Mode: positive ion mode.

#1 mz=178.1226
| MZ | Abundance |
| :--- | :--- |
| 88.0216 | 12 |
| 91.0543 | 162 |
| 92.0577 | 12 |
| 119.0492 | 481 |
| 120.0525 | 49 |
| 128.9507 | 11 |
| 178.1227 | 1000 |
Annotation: Composition C11H16NO+; not identified further. Estimated probability 1.00. Retention time: 356 s.
Peak formulas, by exact mass: 91.0543 = C7H7+ loss of C4H9NO; 119.0492 = C8H7O+ loss of C3H9N; 178.1227 = C11H16NO+ precursor

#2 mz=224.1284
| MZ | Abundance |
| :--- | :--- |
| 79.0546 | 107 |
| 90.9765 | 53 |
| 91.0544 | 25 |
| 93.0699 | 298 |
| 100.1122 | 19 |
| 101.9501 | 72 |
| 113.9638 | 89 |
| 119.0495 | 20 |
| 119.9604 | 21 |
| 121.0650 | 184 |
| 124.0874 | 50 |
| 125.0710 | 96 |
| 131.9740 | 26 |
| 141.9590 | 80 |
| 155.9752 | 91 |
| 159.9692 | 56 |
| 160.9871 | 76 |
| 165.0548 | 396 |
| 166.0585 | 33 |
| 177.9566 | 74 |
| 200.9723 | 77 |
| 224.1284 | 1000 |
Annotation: Composition C12H18NO3+; not identified further. Estimated probability 0.99. Retention time: 360 s.
Peak formulas, by exact mass: 79.0546 = C6H7+; 91.0544 = C7H7+; 93.0699 = C7H9+; 100.1122 = C6H14N+; 119.0495 = C8H7O+; 121.0650 = C8H9O+; 165.0548 = C9H9O3+ loss of C3H9N; 224.1284 = C12H18NO3+ precursor

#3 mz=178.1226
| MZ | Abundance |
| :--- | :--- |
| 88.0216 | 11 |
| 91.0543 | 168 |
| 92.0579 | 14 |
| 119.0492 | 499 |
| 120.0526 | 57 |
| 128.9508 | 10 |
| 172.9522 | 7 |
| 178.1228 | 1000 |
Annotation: Composition C11H16NO+; not identified further. Estimated probability 1.00. Retention time: 361 s.
Peak formulas, by exact mass: 91.0543 = C7H7+ loss of C4H9NO; 119.0492 = C8H7O+ loss of C3H9N; 178.1228 = C11H16NO+ precursor

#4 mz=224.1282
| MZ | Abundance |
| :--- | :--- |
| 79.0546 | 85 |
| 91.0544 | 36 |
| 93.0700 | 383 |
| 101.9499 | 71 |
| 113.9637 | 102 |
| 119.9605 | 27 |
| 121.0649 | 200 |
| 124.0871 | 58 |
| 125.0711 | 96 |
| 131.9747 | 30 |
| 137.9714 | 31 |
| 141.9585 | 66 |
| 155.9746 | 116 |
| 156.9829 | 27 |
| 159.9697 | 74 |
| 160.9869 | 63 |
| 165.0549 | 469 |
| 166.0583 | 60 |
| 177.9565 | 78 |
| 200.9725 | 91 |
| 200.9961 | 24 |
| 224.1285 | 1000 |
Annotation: Composition C12H18NO3+; not identified further. Estimated probability 0.99. Retention time: 366 s.
Peak formulas, by exact mass: 79.0546 = C6H7+; 91.0544 = C7H7+; 93.0700 = C7H9+; 121.0649 = C8H9O+; 165.0549 = C9H9O3+ loss of C3H9N; 224.1285 = C12H18NO3+ precursor

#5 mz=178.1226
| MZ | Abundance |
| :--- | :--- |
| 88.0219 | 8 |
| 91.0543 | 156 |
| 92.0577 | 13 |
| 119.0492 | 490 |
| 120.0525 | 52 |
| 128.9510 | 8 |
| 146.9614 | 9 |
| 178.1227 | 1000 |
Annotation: Composition C11H16NO+; not identified further. Estimated probability 1.00. Retention time: 366 s.
Peak formulas, by exact mass: 91.0543 = C7H7+ loss of C4H9NO; 119.0492 = C8H7O+ loss of C3H9N; 178.1227 = C11H16NO+ precursor

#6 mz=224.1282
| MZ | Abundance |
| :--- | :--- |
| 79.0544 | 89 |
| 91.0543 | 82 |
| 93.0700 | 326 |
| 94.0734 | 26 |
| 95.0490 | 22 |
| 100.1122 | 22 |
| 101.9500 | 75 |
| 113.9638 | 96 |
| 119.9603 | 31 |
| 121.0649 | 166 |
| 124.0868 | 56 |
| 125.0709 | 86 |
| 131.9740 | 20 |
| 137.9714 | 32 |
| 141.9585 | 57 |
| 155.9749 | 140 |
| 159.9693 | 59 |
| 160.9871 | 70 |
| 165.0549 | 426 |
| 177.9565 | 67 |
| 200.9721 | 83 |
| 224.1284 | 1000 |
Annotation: Composition C12H18NO3+; not identified further. Estimated probability 0.99. Retention time: 371 s.
Peak formulas, by exact mass: 79.0544 = C6H7+; 91.0543 = C7H7+; 93.0700 = C7H9+; 95.0490 = C6H7O+; 100.1122 = C6H14N+; 121.0649 = C8H9O+; 165.0549 = C9H9O3+ loss of C3H9N; 224.1284 = C12H18NO3+ precursor

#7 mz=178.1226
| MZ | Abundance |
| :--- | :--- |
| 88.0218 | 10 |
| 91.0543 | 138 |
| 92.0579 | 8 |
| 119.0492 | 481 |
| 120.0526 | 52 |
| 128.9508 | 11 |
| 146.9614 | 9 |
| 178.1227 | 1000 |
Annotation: Composition C11H16NO+; not identified further. Estimated probability 1.00. Retention time: 371 s.
Peak formulas, by exact mass: 91.0543 = C7H7+ loss of C4H9NO; 119.0492 = C8H7O+ loss of C3H9N; 178.1227 = C11H16NO+ precursor

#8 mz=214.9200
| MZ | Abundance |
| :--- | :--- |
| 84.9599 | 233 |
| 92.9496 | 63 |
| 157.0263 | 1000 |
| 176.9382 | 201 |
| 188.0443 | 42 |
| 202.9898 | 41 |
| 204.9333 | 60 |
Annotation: Not annotated. Retention time: 375 s.

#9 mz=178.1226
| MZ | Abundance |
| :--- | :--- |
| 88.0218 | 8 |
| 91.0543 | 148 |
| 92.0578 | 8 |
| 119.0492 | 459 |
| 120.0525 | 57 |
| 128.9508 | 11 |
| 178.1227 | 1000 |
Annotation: Composition C11H16NO+; not identified further. Estimated probability 1.00. Retention time: 377 s.
Peak formulas, by exact mass: 91.0543 = C7H7+ loss of C4H9NO; 119.0492 = C8H7O+ loss of C3H9N; 178.1227 = C11H16NO+ precursor

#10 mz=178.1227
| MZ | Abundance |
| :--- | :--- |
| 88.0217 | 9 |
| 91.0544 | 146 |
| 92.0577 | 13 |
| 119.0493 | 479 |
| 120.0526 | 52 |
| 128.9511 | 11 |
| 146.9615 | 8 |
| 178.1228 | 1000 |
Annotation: Composition C11H16NO+; not identified further. Estimated probability 1.00. Retention time: 382 s.
Peak formulas, by exact mass: 91.0544 = C7H7+ loss of C4H9NO; 119.0493 = C8H7O+ loss of C3H9N; 178.1228 = C11H16NO+ precursor

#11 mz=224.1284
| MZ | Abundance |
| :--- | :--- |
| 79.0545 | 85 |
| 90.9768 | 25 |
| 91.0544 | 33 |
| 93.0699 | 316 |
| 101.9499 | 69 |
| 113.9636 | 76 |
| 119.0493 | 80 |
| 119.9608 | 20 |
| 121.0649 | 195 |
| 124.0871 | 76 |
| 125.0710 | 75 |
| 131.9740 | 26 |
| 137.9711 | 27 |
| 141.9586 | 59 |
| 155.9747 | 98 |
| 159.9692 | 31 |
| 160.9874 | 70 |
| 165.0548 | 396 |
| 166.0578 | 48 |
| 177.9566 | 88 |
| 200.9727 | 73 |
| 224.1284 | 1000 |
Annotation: Composition C12H18NO3+; not identified further. Estimated probability 0.99. Retention time: 382 s.
Peak formulas, by exact mass: 79.0545 = C6H7+; 91.0544 = C7H7+; 93.0699 = C7H9+; 119.0493 = C8H7O+; 121.0649 = C8H9O+; 165.0548 = C9H9O3+ loss of C3H9N; 224.1284 = C12H18NO3+ precursor

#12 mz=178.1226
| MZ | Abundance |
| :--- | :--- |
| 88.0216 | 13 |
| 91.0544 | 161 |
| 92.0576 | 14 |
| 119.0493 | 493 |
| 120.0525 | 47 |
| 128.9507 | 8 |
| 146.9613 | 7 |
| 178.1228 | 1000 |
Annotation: Composition C11H16NO+; not identified further. Estimated probability 1.00. Retention time: 387 s.
Peak formulas, by exact mass: 91.0544 = C7H7+ loss of C4H9NO; 119.0493 = C8H7O+ loss of C3H9N; 178.1228 = C11H16NO+ precursor

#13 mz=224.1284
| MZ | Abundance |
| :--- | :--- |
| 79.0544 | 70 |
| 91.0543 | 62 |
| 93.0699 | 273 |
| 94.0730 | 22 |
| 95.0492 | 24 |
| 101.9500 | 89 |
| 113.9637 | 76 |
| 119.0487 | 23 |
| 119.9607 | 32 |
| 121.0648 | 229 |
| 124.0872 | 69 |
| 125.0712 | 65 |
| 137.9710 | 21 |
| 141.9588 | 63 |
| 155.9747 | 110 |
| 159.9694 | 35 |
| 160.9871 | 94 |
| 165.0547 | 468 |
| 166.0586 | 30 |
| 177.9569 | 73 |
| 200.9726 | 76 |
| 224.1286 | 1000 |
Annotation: Composition C12H18NO3+; not identified further. Estimated probability 0.99. Retention time: 388 s.
Peak formulas, by exact mass: 79.0544 = C6H7+; 91.0543 = C7H7+; 93.0699 = C7H9+; 95.0492 = C6H7O+; 119.0487 = C8H7O+; 121.0648 = C8H9O+; 165.0547 = C9H9O3+ loss of C3H9N; 224.1286 = C12H18NO3+ precursor

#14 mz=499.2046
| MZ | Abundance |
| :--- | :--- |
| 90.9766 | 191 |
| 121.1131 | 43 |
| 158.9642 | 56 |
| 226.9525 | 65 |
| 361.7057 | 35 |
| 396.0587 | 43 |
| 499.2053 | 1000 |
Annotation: Not annotated. Retention time: 390 s.

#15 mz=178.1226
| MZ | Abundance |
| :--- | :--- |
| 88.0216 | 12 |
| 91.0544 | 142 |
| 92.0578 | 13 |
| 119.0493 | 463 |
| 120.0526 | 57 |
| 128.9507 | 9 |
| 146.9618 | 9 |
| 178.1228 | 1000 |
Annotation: Composition C11H16NO+; not identified further. Estimated probability 1.00. Retention time: 392 s.
Peak formulas, by exact mass: 91.0544 = C7H7+ loss of C4H9NO; 119.0493 = C8H7O+ loss of C3H9N; 178.1228 = C11H16NO+ precursor

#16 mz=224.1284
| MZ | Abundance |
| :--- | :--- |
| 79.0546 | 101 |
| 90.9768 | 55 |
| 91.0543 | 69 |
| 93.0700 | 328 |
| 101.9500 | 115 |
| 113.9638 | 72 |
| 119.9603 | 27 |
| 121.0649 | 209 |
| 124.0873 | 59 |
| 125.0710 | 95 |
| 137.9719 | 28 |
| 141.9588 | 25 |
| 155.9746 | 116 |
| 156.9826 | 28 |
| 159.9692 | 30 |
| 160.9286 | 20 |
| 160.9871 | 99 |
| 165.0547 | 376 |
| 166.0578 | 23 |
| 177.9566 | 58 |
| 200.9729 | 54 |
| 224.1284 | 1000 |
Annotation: Composition C12H18NO3+; not identified further. Estimated probability 0.99. Retention time: 394 s.
Peak formulas, by exact mass: 79.0546 = C6H7+; 91.0543 = C7H7+; 93.0700 = C7H9+; 121.0649 = C8H9O+; 165.0547 = C9H9O3+ loss of C3H9N; 224.1284 = C12H18NO3+ precursor

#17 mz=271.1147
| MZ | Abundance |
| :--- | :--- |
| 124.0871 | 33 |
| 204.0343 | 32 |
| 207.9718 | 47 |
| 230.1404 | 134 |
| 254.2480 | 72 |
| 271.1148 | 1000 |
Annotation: Unassigned. Retention time: 394 s.

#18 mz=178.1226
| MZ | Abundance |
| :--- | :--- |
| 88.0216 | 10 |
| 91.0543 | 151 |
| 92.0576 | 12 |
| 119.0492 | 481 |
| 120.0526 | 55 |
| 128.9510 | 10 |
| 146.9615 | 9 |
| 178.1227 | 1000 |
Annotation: Composition C11H16NO+; not identified further. Estimated probability 1.00. Retention time: 397 s.
Peak formulas, by exact mass: 91.0543 = C7H7+ loss of C4H9NO; 119.0492 = C8H7O+ loss of C3H9N; 178.1227 = C11H16NO+ precursor

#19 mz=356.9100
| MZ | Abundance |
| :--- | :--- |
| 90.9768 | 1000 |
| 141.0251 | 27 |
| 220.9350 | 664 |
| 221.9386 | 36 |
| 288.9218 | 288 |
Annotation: No annotation. Retention time: 398 s.

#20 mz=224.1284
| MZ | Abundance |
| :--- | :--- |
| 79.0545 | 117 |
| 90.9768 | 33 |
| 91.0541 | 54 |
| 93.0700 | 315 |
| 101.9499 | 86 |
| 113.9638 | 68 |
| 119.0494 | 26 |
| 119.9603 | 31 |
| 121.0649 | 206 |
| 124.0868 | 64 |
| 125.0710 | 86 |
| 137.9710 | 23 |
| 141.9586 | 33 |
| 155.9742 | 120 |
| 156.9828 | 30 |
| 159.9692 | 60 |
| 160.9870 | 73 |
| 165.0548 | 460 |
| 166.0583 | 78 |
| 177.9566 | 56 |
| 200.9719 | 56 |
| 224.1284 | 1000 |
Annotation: Composition C12H18NO3+; not identified further. Estimated probability 0.99. Retention time: 399 s.
Peak formulas, by exact mass: 79.0545 = C6H7+; 91.0541 = C7H7+; 93.0700 = C7H9+; 119.0494 = C8H7O+; 121.0649 = C8H9O+; 165.0548 = C9H9O3+ loss of C3H9N; 224.1284 = C12H18NO3+ precursor

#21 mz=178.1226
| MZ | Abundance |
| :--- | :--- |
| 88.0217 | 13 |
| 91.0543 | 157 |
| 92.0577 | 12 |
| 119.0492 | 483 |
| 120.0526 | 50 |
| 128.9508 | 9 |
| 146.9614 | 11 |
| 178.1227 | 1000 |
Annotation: Composition C11H16NO+; not identified further. Estimated probability 1.00. Retention time: 403 s.
Peak formulas, by exact mass: 91.0543 = C7H7+ loss of C4H9NO; 119.0492 = C8H7O+ loss of C3H9N; 178.1227 = C11H16NO+ precursor

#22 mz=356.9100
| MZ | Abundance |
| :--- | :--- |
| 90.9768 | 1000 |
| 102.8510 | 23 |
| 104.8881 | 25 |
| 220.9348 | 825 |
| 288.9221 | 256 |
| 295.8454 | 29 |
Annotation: Unassigned. Retention time: 403 s.

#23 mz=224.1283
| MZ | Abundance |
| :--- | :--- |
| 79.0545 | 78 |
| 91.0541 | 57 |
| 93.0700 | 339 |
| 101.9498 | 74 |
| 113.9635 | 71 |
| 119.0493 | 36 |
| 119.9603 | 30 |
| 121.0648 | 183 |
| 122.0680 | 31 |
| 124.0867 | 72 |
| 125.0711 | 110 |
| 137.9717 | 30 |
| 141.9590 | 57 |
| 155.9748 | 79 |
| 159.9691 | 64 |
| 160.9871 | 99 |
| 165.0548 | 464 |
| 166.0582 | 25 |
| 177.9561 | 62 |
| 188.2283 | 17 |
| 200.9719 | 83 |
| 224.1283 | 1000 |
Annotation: Composition C12H18NO3+; not identified further. Estimated probability 0.99. Retention time: 405 s.
Peak formulas, by exact mass: 79.0545 = C6H7+; 91.0541 = C7H7+; 93.0700 = C7H9+; 119.0493 = C8H7O+; 121.0648 = C8H9O+; 165.0548 = C9H9O3+ loss of C3H9N; 224.1283 = C12H18NO3+ precursor

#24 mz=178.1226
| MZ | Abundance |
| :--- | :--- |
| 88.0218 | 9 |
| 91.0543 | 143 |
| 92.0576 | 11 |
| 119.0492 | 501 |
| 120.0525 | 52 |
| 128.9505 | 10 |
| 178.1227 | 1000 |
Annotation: Composition C11H16NO+; not identified further. Estimated probability 1.00. Retention time: 408 s.
Peak formulas, by exact mass: 91.0543 = C7H7+ loss of C4H9NO; 119.0492 = C8H7O+ loss of C3H9N; 178.1227 = C11H16NO+ precursor

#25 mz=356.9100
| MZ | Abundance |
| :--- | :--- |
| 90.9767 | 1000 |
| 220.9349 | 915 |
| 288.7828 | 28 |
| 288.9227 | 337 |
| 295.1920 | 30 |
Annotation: Not annotated. Retention time: 409 s.

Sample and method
MS platform: Q Exactive
Method: positive mode
Run type: blank
Study: Marine DOM Hawaii K-Bay Survey
